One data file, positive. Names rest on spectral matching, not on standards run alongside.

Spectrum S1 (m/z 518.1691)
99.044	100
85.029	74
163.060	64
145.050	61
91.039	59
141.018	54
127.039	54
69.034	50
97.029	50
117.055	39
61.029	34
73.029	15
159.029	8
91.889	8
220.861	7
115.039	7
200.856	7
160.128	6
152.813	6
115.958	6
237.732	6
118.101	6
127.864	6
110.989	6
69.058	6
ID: C18H32NO16+; most likely C18H28O16 as [M+NH4]+. No structure assigned. Class: Organooxygen compounds. Confidence 0.98. RT 0.7 min.
Peak assignments: 61.029: C2H5O2+ | 69.034: C4H5O+ | 73.029: C3H5O2+ | 85.029: C4H5O2+ | 91.039: C3H7O3+ | 97.029: C5H5O2+ | 99.044: C5H7O2+ | 115.039: C5H7O3+ | 117.055: C5H9O3+ | 127.039: C6H7O3+ | 141.018: C6H5O4+ | 145.050: C6H9O4+ | 159.029: C6H7O5+ | 163.060: C6H11O5+

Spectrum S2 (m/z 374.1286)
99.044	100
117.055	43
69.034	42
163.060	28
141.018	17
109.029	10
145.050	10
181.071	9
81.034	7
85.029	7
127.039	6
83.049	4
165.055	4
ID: Ion formula C12H24NO12+; adduct and structure open. Confidence 0.91. RT 0.7 min.
Peak assignments: 69.034: C4H5O+ | 81.034: C5H5O+ | 83.049: C5H7O+ | 85.029: C4H5O2+ | 99.044: C5H7O2+ | 109.029: C6H5O2+ | 117.055: C5H9O3+ | 127.039: C6H7O3+ | 141.018: C6H5O4+ | 145.050: C6H9O4+ | 163.060: C6H11O5+ | 181.071: C6H13O6+

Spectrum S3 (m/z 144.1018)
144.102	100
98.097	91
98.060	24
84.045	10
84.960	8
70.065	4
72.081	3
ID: Ion formula C7H14NO2+; adduct and structure open. Confidence 1.00. RT 0.7 min.
Peak assignments: 70.065: C4H8N+ (loss of C3H6O2) | 84.045: C4H6NO+ (loss of C3H8O) | 98.060: C5H8NO+ (loss of C2H6O) | 98.097: C6H12N+ (loss of CH2O2) | 144.102: C7H14NO2+ precursor

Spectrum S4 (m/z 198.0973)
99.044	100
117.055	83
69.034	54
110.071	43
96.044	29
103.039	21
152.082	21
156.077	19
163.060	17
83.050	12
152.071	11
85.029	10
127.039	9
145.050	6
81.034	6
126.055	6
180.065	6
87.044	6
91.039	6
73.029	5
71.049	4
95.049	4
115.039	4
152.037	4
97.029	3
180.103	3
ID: Ion formula C6H16NO6+; adduct and structure open. Confidence 0.99. RT 0.8 min.
Peak assignments: 69.034: C4H5O+ | 71.049: C4H7O+ | 73.029: C3H5O2+ | 81.034: C5H5O+ | 83.050: C5H7O+ | 85.029: C4H5O2+ | 87.044: C4H7O2+ | 91.039: C3H7O3+ | 99.044: C5H7O2+ (loss of CH9NO4) | 103.039: C4H7O3+ (loss of C2H9NO3) | 115.039: C5H7O3+ (loss of CH9NO3) | 117.055: C5H9O3+ (loss of CH7NO3) | 127.039: C6H7O3+ (loss of H9NO3) | 145.050: C6H9O4+ (loss of 2 H2O + NH3) | 163.060: C6H11O5+ (loss of H2O + NH3)

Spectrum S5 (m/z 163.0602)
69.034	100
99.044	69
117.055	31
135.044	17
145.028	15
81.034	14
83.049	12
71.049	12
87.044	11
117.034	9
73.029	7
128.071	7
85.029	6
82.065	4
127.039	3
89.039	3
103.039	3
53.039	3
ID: Ion formula C6H11O5+; adduct and structure open. Confidence 1.00. Possibly an in-source product of S1. RT 0.8 min.
Peak assignments: 69.034: C4H5O+ (loss of C2H6O4) | 71.049: C4H7O+ (loss of C2H4O4) | 73.029: C3H5O2+ (loss of C3H6O3) | 81.034: C5H5O+ (loss of CH6O4) | 83.049: C5H7O+ (loss of CH4O4) | 85.029: C4H5O2+ (loss of C2H6O3) | 87.044: C4H7O2+ (loss of C2H4O3) | 99.044: C5H7O2+ (loss of CH2O2 + H2O) | 117.055: C5H9O3+ (loss of CH2O2)

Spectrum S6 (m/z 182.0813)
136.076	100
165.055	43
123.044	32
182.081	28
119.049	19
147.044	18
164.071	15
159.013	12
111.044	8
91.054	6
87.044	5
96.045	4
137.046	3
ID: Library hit: Tyrosine; C9H11NO3; [M+H]+; NC(Cc1ccc(O)cc1)C(=O)O. Class: Carboxylic acids and derivatives. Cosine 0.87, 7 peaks. RT 0.8 min.
Peak assignments: 91.054: C7H7+ (loss of C2H5NO3) | 119.049: C8H7O+ (loss of CH5NO2) | 123.044: C7H7O2+ (loss of C2H5NO) | 136.076: C8H10NO+ (loss of CH2O2) | 147.044: C9H7O2+ (loss of H2O + NH3) | 165.055: C9H9O3+ (loss of NH3) | 182.081: C9H12NO3+ precursor

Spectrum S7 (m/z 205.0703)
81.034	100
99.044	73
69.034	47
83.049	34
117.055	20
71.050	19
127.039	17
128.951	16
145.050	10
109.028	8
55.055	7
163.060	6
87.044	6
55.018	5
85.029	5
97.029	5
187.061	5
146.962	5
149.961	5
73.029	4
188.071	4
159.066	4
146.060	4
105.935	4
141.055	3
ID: C8H13O6+; most likely C8H12O6 as [M+H]+. No structure assigned. Confidence 0.86. RT 0.9 min.
Peak assignments: 55.018: C3H3O+ | 55.055: C4H7+ | 69.034: C4H5O+ | 71.050: C4H7O+ | 73.029: C3H5O2+ | 81.034: C5H5O+ | 83.049: C5H7O+ | 85.029: C4H5O2+ | 87.044: C4H7O2+ | 97.029: C5H5O2+ | 99.044: C5H7O2+ | 109.028: C6H5O2+ (loss of C2H8O4) | 117.055: C5H9O3+ (loss of C3H4O3) | 127.039: C6H7O3+ (loss of C2H6O3) | 145.050: C6H9O4+ (loss of C2H4O2) | 163.060: C6H11O5+ (loss of C2H2O) | 187.061: C8H11O5+ (loss of H2O)

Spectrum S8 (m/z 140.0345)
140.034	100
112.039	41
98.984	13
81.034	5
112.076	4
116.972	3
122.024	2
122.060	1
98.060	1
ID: C6H6NO3+; most likely C6H5NO3 as [M+H]+. No structure assigned. Confidence 0.92. RT 0.9 min.
Peak assignments: 81.034: C5H5O+ (loss of CHNO2) | 112.039: C5H6NO2+ (loss of CO) | 122.024: C6H4NO2+ (loss of H2O) | 140.034: C6H6NO3+ precursor
Ranked candidates for C6H5NO3 [M+H]+: 5-Hydroxypicolinic acid, O=C(O)c1ccc(O)cn1, p=0.07 | 3-hydroxypicolinic acid, O=C(O)c1ncccc1O, p=0.04 | 3-hydroxy-4-oxo-1H-pyridine-2-carbaldehyde, O=Cc1[nH]ccc(=O)c1O, p=0.03 | something else, p=0.86

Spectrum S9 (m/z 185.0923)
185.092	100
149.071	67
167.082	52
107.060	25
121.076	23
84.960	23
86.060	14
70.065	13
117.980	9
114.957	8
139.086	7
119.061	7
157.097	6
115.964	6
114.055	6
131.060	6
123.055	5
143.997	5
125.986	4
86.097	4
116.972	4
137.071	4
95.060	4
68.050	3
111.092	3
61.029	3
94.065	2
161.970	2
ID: C8H13N2O3+; most likely C8H12N2O3 as [M+H]+. No structure assigned. Confidence 0.95. RT 0.9 min.
Peak assignments: 68.050: C4H6N+ | 70.065: C4H8N+ | 86.060: C4H8NO+ (loss of C4H5NO2) | 86.097: C5H12N+ (loss of C3HNO3) | 95.060: C5H7N2+ (loss of C3H6O3) | 107.060: C6H7N2+ (loss of C2H6O3) | 111.092: C6H11N2+ (loss of C2H2O3) | 114.055: C5H8NO2+ (loss of C3H5NO) | 119.061: C7H7N2+ (loss of CH6O3) | 121.076: C7H9N2+ (loss of CH2O2 + H2O) | 123.055: C6H7N2O+ (loss of C2H6O2) | 131.060: C8H7N2+ (loss of 3 H2O) | 137.071: C7H9N2O+ (loss of CH4O2) | 139.086: C7H11N2O+ (loss of CH2O2) | 149.071: C8H9N2O+ (loss of 2 H2O) | 157.097: C7H13N2O2+ (loss of CO) | 167.082: C8H11N2O2+ (loss of H2O) | 185.092: C8H13N2O3+ precursor
Ranked candidates for C8H12N2O3 [M+H]+: 4-pyrazin-2-ylbutane-1,2,3-triol, OCC(O)C(O)Cc1cnccn1, p=0.40 | 3-[3-(hydroxymethyl)pyrazin-2-yl]propane-1,2-diol, OCc1nccnc1CC(O)CO, p=0.08 | 3-[5-(hydroxymethyl)pyrazin-2-yl]propane-1,2-diol, OCc1cnc(CC(O)CO)cn1, p=0.04 | something else, p=0.48

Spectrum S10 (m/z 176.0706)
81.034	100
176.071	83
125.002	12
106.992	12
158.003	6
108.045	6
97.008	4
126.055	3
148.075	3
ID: Ion formula C10H10NO2+; adduct and structure open. Confidence 1.00. RT 0.9 min.
Peak assignments: 81.034: C5H5O+ (loss of C5H5NO) | 108.045: C6H6NO+ (loss of C4H4O) | 176.071: C10H10NO2+ precursor

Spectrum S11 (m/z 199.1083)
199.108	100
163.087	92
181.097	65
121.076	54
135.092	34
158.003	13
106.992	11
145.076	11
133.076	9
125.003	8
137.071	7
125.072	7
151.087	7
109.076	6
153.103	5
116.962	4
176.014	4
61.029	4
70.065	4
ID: C9H15N2O3+; most likely C9H14N2O3 as [M+H]+. No structure assigned. Class: Diazines. Confidence 0.97. RT 1.1 min.
Peak assignments: 61.029: C2H5O2+ | 109.076: C6H9N2+ (loss of C3H6O3) | 121.076: C7H9N2+ (loss of C2H6O3) | 125.072: C6H9N2O+ (loss of C3H6O2) | 133.076: C8H9N2+ (loss of CH6O3) | 135.092: C8H11N2+ (loss of CH2O2 + H2O) | 137.071: C7H9N2O+ (loss of C2H6O2) | 145.076: C9H9N2+ (loss of 3 H2O) | 151.087: C8H11N2O+ (loss of CH4O2) | 153.103: C8H13N2O+ (loss of CH2O2) | 163.087: C9H11N2O+ (loss of 2 H2O) | 181.097: C9H13N2O2+ (loss of H2O) | 199.108: C9H15N2O3+ precursor
Ranked candidates for C9H14N2O3 [M+H]+: 2-Methyl-3-(2',3',4'-trihydroxybutyl)pyrazine, Cc1nccnc1CC(O)C(O)CO, p=0.26 | 4-(6-methylpyrazin-2-yl)butane-1,2,3-triol, Cc1cncc(CC(O)C(O)CO)n1, p=0.22 | something else, p=0.52

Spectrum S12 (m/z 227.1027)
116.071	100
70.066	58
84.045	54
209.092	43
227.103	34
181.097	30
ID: [M+H]+ of PyroGlu-Pro (C10H14N2O4); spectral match. O=C1CCC(C(=O)N2CCCC2C(=O)O)N1. Belongs to Carboxylic acids and derivatives. RT 1.3 min.
Peak assignments: 70.066: C4H8N+ pyrrolinium (proline/pyrrolidine immonium) | 84.045: C4H6NO+ | 116.071: C5H10NO2+ | 181.097: C9H13N2O2+ (loss of CH2O2) | 209.092: C10H13N2O3+ (loss of H2O) | 227.103: C10H15N2O4+ precursor

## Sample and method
Organism or sample type: Paenibacillus polymyxa
Acquired on: Q Exactive
Preparation in this study: Cultures in spent coffee grounds extracted with methanol-water; reverse-phase C18 LC-MS/MS on a Q Exactive in positive ion mode.
Material: spent coffee grounds
Method: C18 positive mode Q Exactive
Time: 4 days
Extract: methanol-water 1:1
Treatment: inoculated with Paenibacillus
Dataset: Paenibacillus in spent coffee grounds
Repository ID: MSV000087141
